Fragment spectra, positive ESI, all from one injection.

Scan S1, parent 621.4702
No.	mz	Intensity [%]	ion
1	83.0858	7	C6H11+
2	85.1013	13	C6H13+
3	95.0856	1	C7H11+
4	97.1013	12	C7H13+
5	111.1168	7	C8H15+
6	113.0962	12	C7H13O+
7	141.0158	11	C4H6NaO4+
8	185.1901	3	C12H25O+
9	297.2784	10	C19H37O2+
10	325.1986	27	C16H30NaO5+
11	385.3049	2
12	437.2878	14	C23H42NaO6+
13	491.3712	1	C28H52NaO5+
14	621.4709	100	C35H66NaO7+ precursor
Annotation: C35H66NaO7+; most likely C35H66O7 as [M+Na]+. No structure assigned. Class: Fatty Acyls. This ion alone may not settle the call. (p = 0.93). RT 10.5 min.

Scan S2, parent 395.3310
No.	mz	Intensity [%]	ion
1	81.0701	6	C6H9+
2	83.0857	20	C6H11+
3	90.9767	3
4	95.0856	5	C7H11+
5	97.0650	3	C6H9O+
6	107.0856	3	C8H11+
7	109.1013	3	C8H13+
8	125.1326	10	C9H17+
9	133.1012	10	C10H13+
10	161.0962	3	C11H13O+
11	173.0966	3	C12H13O+
12	175.1121	4	C12H15O+
13	189.1638	6	C14H21+
14	395.3311	100	C28H43O+ precursor
Annotation: Composition C28H43O+; not identified further. Class: Steroids and steroid derivatives. (p = 1.00). RT 10.3 min.

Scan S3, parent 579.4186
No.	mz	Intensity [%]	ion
1	81.0703	17	C6H9+
2	97.0649	17	C6H9O+
3	119.0856	31	C9H11+
4	133.1012	100	C10H13+
5	139.1118	52	C9H15O+
6	143.0859	20	C11H11+
7	145.1014	31	C11H13+
8	157.1014	40	C12H13+
9	171.1169	53	C13H15+
10	173.1326	57	C13H17+
11	197.1324	21	C15H17+
12	199.1482	45	C15H19+
13	209.1324	25	C16H17+
14	223.1484	20	C17H19+
Annotation: Ion C41H55O2+; neutral C41H54O2, RDBE 15; structure open. RT 10.5 min.

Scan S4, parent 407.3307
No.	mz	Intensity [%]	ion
1	81.0701	3	C6H9+
2	83.0857	27	C6H11+
3	97.1013	4	C7H13+
4	109.1012	5	C8H13+
5	121.1015	3	C9H13+
6	199.1117	3	C14H15O+
7	211.1476	3
8	215.1429	3	C15H19O+
9	224.1567	2
10	253.1592	7	C18H21O+
11	267.1745	6	C19H23O+
12	268.1823	65	C19H24O+•
13	269.1894	4	C19H25O+
14	407.3310	100	C29H43O+ precursor
Annotation: Tentative composition C29H43O+. (p = 0.63). RT 10.6 min.

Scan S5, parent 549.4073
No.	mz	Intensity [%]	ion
1	93.0699	21	C7H9+
2	95.0855	34	C7H11+
3	105.0700	31	C8H9+
4	107.0855	27	C8H11+
5	119.0855	46	C9H11+
6	121.1011	23	C9H13+
7	133.0648	100	C9H9O+
8	133.1010	23	C10H13+
9	145.1013	39	C11H13+
10	147.1169	27	C11H15+
11	157.1012	34	C12H13+
12	171.1171	37	C13H15+
13	173.1326	35	C13H17+
14	203.1430	41	C14H19O+
Annotation: Tentative composition C40H53O+. Class: Prenol lipids. (p = 0.76). RT 10.6 min.

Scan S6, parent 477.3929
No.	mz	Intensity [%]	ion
1	81.0702	16	C6H9+
2	83.0859	18	C6H11+
3	85.1013	19	C6H13+
4	95.0858	17	C7H11+
5	123.0807	13	C8H11O+
6	125.0601	15	C7H9O2+
7	127.0755	56	C7H11O2+
8	137.0598	20	C8H9O2+
9	139.0755	100	C8H11O2+
10	177.0911	24	C11H13O2+
11	347.3312	34	C24H43O+
12	417.3746	20	C28H49O2+ (loss of C2H4O2)
13	445.3677	42	C29H49O3+ (loss of CH4O)
14	477.3936	78	C30H53O4+ precursor
Annotation: Composition C30H53O4+; not identified further. (p = 0.99). RT 10.4 min.

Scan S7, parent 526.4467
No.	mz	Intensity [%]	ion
1	81.0701	8	C6H9+
2	95.0857	8	C7H11+
3	111.0441	16	C6H7O2+
4	137.0598	100	C8H9O2+
5	147.1171	7	C11H15+
6	161.0959	8	C11H13O+
7	189.1637	15	C14H21+
8	217.1593	21	C15H21O+
9	235.1696	49	C15H23O2+
10	253.1800	44	C15H25O3+
11	263.2000	11	C17H27O2+
12	267.1592	6	C15H23O4+
13	281.2100	9
14	477.3942	39	C30H53O4+ (loss of CH7NO)
Annotation: Tentative composition C31H60NO5+. (p = 0.86). RT 10.5 min.

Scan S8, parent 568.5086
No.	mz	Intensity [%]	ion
1	81.0701	85	C6H9+
2	93.0699	48	C7H9+
3	95.0856	100	C7H11+
4	107.0855	70	C8H11+
5	109.1013	96	C8H13+
6	119.0856	41	C9H11+
7	121.1012	75	C9H13+
8	123.1168	37	C9H15+
9	133.1012	49	C10H13+
10	135.1169	53	C10H15+
11	147.1167	42	C11H15+
12	149.1324	41	C11H17+
13	159.1170	36	C12H15+
14	161.1326	41	C12H17+
Annotation: Tentative composition C38H66NO2+. (p = 0.81). RT 10.6 min.

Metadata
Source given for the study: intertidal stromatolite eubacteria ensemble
Instrument: Q Exactive
Preparation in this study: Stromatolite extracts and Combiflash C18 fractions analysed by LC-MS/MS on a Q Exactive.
Run details: setting: intertidal pool
Project: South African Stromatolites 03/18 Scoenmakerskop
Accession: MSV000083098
